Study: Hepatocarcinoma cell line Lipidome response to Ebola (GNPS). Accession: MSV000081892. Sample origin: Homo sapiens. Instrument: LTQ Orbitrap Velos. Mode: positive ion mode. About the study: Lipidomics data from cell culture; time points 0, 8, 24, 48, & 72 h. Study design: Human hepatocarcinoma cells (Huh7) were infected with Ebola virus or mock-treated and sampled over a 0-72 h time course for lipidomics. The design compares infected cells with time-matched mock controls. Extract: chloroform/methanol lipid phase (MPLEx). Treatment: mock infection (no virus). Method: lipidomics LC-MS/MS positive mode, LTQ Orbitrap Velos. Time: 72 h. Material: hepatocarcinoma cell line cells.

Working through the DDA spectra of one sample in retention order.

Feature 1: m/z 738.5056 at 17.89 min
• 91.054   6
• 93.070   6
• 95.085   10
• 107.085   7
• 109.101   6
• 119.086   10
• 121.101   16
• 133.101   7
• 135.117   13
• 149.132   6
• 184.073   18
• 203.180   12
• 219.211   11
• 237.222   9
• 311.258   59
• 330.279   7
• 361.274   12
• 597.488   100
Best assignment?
Ion formula C41H73NO8P+; adduct and structure open. Estimated probability 1.00.
Annotated peaks: 91.054: C7H7+ | 93.070: C7H9+ | 95.085: C7H11+ | 107.085: C8H11+ | 109.101: C8H13+ | 119.086: C9H11+ | 121.101: C9H13+ | 133.101: C10H13+ | 135.117: C10H15+ | 149.132: C11H17+ | 184.073: C5H15NO4P+ | 203.180: C15H23+ | 219.211: C16H27+ | 237.222: C16H29O+ | 311.258: C19H35O3+ | 330.279: C22H36NO+ | 361.274: C23H37O3+ | 597.488: C39H65O4+ loss of C2H8NO4P

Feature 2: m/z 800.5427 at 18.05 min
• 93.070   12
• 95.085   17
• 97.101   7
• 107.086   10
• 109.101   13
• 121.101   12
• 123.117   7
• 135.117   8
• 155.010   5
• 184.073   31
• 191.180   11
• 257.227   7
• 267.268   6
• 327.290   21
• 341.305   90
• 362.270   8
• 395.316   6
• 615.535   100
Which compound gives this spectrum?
[M+H]+ of PS 37:3, C43H78NO10P (rule-based lipid annotation).
Annotated peaks: 93.070: C7H9+ | 95.085: C7H11+ | 97.101: C7H13+ | 107.086: C8H11+ | 109.101: C8H13+ | 121.101: C9H13+ | 123.117: C9H15+ | 135.117: C10H15+ | 155.010: C3H8O5P+ | 191.180: C14H23+ | 257.227: C19H29+ | 267.268: C18H35O+ | 327.290: C20H39O3+ | 341.305: C21H41O3+ | 362.270: C22H36NO3+ | 395.316: C24H43O4+ | 615.535: C40H71O4+ loss of C3H8NO6P

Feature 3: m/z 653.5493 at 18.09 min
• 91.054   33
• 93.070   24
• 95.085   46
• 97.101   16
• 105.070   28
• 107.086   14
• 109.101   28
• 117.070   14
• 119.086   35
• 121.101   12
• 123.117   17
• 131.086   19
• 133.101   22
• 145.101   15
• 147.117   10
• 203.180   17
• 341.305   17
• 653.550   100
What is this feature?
Ion formula C43H73O4+; adduct and structure open. Likely class: Glycerolipids. Estimated probability 0.98.
Annotated peaks: 91.054: C7H7+ | 93.070: C7H9+ | 95.085: C7H11+ | 97.101: C7H13+ | 105.070: C8H9+ | 107.086: C8H11+ | 109.101: C8H13+ | 117.070: C9H9+ | 119.086: C9H11+ | 121.101: C9H13+ | 123.117: C9H15+ | 131.086: C10H11+ | 133.101: C10H13+ | 145.101: C11H13+ | 147.117: C11H15+ | 203.180: C15H23+ | 341.305: C21H41O3+ | 653.550: C43H73O4+ (precursor)

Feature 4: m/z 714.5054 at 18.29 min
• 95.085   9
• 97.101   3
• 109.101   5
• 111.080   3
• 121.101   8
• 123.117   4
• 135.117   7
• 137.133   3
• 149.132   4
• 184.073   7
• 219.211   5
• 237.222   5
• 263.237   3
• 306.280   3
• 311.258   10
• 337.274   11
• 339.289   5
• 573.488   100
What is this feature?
Ion formula C39H73NO8P+; adduct and structure open. Estimated probability 1.00.
Annotated peaks: 95.085: C7H11+ | 109.101: C8H13+ | 121.101: C9H13+ | 123.117: C9H15+ | 135.117: C10H15+ | 184.073: C5H15NO4P+ | 219.211: C16H27+ | 237.222: C16H29O+ | 311.258: C19H35O3+ | 337.274: C21H37O3+ | 339.289: C21H39O3+ | 573.488: C37H65O4+ loss of C2H8NO4P

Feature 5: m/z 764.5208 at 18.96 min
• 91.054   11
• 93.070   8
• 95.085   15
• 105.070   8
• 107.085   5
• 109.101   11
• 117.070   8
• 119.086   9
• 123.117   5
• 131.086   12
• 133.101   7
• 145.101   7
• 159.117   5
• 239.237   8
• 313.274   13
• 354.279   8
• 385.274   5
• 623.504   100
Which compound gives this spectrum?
PE 38:6, C43H74NO8P, [M+H]+; phosphatidylethanolamine by its class-specific fragments. Only the total of carbons and double bonds is known.
Annotated peaks: 91.054: C7H7+ | 93.070: C7H9+ | 95.085: C7H11+ | 105.070: C8H9+ | 107.085: C8H11+ | 109.101: C8H13+ | 117.070: C9H9+ | 119.086: C9H11+ | 123.117: C9H15+ | 131.086: C10H11+ | 133.101: C10H13+ | 145.101: C11H13+ | 159.117: C12H15+ | 239.237: C16H31O+ | 313.274: C19H37O3+ | 354.279: C24H36NO+ | 385.274: C25H37O3+ | 623.504: C41H67O4+ loss of C2H8NO4P

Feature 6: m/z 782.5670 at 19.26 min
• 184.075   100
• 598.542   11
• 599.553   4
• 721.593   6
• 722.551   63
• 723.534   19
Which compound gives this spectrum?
Lipid PC 36:4 (C44H80NO8P, [M+H]+); chains and positions are not fixed. Estimated probability 0.95.
Annotated peaks: 184.075: C12H10NO+ | 598.542: C36H72NO5+ loss of C8H9O3P | 722.551: C42H77NO6P+ loss of C2H4O2 | 723.534: C42H76O7P+ loss of C2H5NO

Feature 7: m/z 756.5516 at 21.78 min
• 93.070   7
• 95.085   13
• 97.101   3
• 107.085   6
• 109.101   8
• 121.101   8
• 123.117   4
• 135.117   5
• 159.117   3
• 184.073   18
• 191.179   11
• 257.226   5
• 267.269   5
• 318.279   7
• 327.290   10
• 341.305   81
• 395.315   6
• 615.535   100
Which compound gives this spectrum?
Ion formula C42H79NO8P+; adduct and structure open. Estimated probability 1.00.
Annotated peaks: 93.070: C7H9+ | 95.085: C7H11+ | 107.085: C8H11+ | 109.101: C8H13+ | 121.101: C9H13+ | 135.117: C10H15+ | 184.073: C5H15NO4P+ | 191.179: C14H23+ | 257.226: C19H29+ | 267.269: C18H35O+ | 318.279: C21H36NO+ | 327.290: C20H39O3+ | 341.305: C21H41O3+ | 395.315: C24H43O4+ | 615.535: C40H71O4+ loss of C2H8NO4P

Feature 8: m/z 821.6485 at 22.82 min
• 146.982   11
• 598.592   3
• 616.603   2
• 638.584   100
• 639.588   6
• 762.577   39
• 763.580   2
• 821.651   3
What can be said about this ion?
C46H91N2NaO6P+; most likely C46H91N2O6P as [M+Na]+. No structure assigned. Estimated probability 0.99.
Annotated peaks: 146.982: C2H5NaO4P+ | 762.577: C43H82NNaO6P+ loss of C3H9N | 821.651: C46H91N2NaO6P+ (precursor)

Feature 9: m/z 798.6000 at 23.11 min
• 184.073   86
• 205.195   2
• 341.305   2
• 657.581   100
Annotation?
Ion formula C45H85NO8P+; adduct and structure open. Estimated probability 0.99.
Annotated peaks: 184.073: C5H15NO4P+ | 657.581: C43H77O4+ loss of C2H8NO4P

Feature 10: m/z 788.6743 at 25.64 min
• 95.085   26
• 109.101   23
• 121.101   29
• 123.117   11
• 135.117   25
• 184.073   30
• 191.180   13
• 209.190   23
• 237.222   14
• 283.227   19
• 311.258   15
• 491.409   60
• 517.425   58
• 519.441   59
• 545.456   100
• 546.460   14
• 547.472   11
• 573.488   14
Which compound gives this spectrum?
Level 3: TG 46:4 | C49H86O6 | [M+NH4]+.
Annotated peaks: 95.085: C7H11+ | 109.101: C8H13+ | 121.101: C9H13+ | 123.117: C9H15+ | 135.117: C10H15+ | 191.180: C14H23+ | 209.190: C14H25O+ | 237.222: C16H29O+ | 283.227: C17H31O3+ | 311.258: C19H35O3+ | 491.409: C31H55O4+ | 517.425: C33H57O4+ | 519.441: C33H59O4+ | 545.456: C35H61O4+ | 547.472: C35H63O4+ | 573.488: C37H65O4+

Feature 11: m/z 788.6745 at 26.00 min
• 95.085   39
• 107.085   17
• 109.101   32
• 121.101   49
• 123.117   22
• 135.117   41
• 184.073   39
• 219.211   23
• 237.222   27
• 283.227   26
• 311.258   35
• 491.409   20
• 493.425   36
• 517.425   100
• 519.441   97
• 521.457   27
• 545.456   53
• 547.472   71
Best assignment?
Lipid: TG 46:4 (C49H86O6, [M+NH4]+).
Annotated peaks: 95.085: C7H11+ | 107.085: C8H11+ | 109.101: C8H13+ | 121.101: C9H13+ | 123.117: C9H15+ | 135.117: C10H15+ | 219.211: C16H27+ | 237.222: C16H29O+ | 283.227: C17H31O3+ | 311.258: C19H35O3+ | 491.409: C31H55O4+ | 493.425: C31H57O4+ | 517.425: C33H57O4+ | 519.441: C33H59O4+ | 521.457: C33H61O4+ | 545.456: C35H61O4+ | 547.472: C35H63O4+

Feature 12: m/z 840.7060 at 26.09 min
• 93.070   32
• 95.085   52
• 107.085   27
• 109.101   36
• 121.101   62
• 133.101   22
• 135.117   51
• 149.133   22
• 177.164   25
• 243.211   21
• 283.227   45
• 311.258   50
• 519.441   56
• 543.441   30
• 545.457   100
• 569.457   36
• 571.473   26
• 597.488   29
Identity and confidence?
triacylglycerol; TG 50:6; C53H90O6; [M+NH4]+.
Annotated peaks: 93.070: C7H9+ | 95.085: C7H11+ | 107.085: C8H11+ | 109.101: C8H13+ | 121.101: C9H13+ | 133.101: C10H13+ | 135.117: C10H15+ | 149.133: C11H17+ | 177.164: C13H21+ | 243.211: C18H27+ | 283.227: C17H31O3+ | 311.258: C19H35O3+ | 519.441: C33H59O4+ | 543.441: C35H59O4+ | 545.457: C35H61O4+ | 569.457: C37H61O4+ | 571.473: C37H63O4+ | 597.488: C39H65O4+

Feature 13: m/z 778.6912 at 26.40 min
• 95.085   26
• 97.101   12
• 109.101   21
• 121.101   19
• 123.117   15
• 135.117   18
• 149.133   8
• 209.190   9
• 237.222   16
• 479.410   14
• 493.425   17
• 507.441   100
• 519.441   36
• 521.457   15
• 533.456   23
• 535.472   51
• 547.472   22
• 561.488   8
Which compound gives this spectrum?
[M+NH4]+ of TG 45:2, C48H88O6 (rule-based lipid annotation).
Annotated peaks: 95.085: C7H11+ | 97.101: C7H13+ | 109.101: C8H13+ | 121.101: C9H13+ | 123.117: C9H15+ | 135.117: C10H15+ | 149.133: C11H17+ | 209.190: C14H25O+ | 237.222: C16H29O+ | 479.410: C30H55O4+ | 493.425: C31H57O4+ | 507.441: C32H59O4+ | 519.441: C33H59O4+ | 521.457: C33H61O4+ | 533.456: C34H61O4+ | 535.472: C34H63O4+ | 547.472: C35H63O4+ | 561.488: C36H65O4+

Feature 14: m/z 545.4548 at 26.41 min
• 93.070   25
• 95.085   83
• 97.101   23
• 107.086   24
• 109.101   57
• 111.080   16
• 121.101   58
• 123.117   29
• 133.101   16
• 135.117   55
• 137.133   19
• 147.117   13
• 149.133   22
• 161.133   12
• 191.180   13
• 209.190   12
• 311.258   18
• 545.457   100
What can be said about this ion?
Ion formula C35H61O4+; adduct and structure open. Estimated probability 1.00.
Annotated peaks: 93.070: C7H9+ | 95.085: C7H11+ | 97.101: C7H13+ | 107.086: C8H11+ | 109.101: C8H13+ | 111.080: C7H11O+ | 121.101: C9H13+ | 123.117: C9H15+ | 133.101: C10H13+ | 135.117: C10H15+ | 137.133: C10H17+ | 147.117: C11H15+ | 149.133: C11H17+ | 161.133: C12H17+ | 191.180: C14H23+ | 209.190: C14H25O+ | 311.258: C19H35O3+ | 545.457: C35H61O4+ (precursor)

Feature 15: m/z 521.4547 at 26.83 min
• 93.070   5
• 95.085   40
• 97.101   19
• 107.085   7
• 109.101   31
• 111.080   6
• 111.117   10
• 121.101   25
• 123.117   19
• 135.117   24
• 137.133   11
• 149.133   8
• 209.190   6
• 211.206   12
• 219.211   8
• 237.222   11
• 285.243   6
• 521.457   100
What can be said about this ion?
Ion formula C33H61O4+; adduct and structure open. Estimated probability 1.00.
Annotated peaks: 93.070: C7H9+ | 95.085: C7H11+ | 97.101: C7H13+ | 107.085: C8H11+ | 109.101: C8H13+ | 111.080: C7H11O+ | 111.117: C8H15+ | 121.101: C9H13+ | 123.117: C9H15+ | 135.117: C10H15+ | 137.133: C10H17+ | 149.133: C11H17+ | 209.190: C14H25O+ | 211.206: C14H27O+ | 219.211: C16H27+ | 237.222: C16H29O+ | 285.243: C17H33O3+ | 521.457: C33H61O4+ (precursor)

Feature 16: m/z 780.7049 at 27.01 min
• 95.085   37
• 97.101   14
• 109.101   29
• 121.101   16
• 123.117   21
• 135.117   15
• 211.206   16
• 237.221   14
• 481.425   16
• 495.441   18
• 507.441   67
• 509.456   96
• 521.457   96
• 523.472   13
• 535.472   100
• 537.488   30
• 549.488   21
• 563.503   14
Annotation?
Level 3: TG 45:1 | C48H90O6 | [M+NH4]+. Sum composition; the individual chains are not resolved.
Annotated peaks: 95.085: C7H11+ | 97.101: C7H13+ | 109.101: C8H13+ | 121.101: C9H13+ | 123.117: C9H15+ | 135.117: C10H15+ | 211.206: C14H27O+ | 237.221: C16H29O+ | 481.425: C30H57O4+ | 495.441: C31H59O4+ | 507.441: C32H59O4+ | 509.456: C32H61O4+ | 521.457: C33H61O4+ | 523.472: C33H63O4+ | 535.472: C34H63O4+ | 537.488: C34H65O4+ | 549.488: C35H65O4+ | 563.503: C36H67O4+

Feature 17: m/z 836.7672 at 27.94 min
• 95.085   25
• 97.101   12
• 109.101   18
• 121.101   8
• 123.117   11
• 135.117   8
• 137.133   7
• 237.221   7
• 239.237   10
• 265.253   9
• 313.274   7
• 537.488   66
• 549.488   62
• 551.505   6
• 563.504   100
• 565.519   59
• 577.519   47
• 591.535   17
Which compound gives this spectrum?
triacylglycerol; TG 49:1; C52H98O6; [M+NH4]+.
Annotated peaks: 95.085: C7H11+ | 97.101: C7H13+ | 109.101: C8H13+ | 121.101: C9H13+ | 123.117: C9H15+ | 135.117: C10H15+ | 137.133: C10H17+ | 237.221: C16H29O+ | 239.237: C16H31O+ | 265.253: C18H33O+ | 313.274: C19H37O3+ | 537.488: C34H65O4+ | 549.488: C35H65O4+ | 551.505: C35H67O4+ | 563.504: C36H67O4+ | 565.519: C36H69O4+ | 577.519: C37H69O4+ | 591.535: C38H71O4+
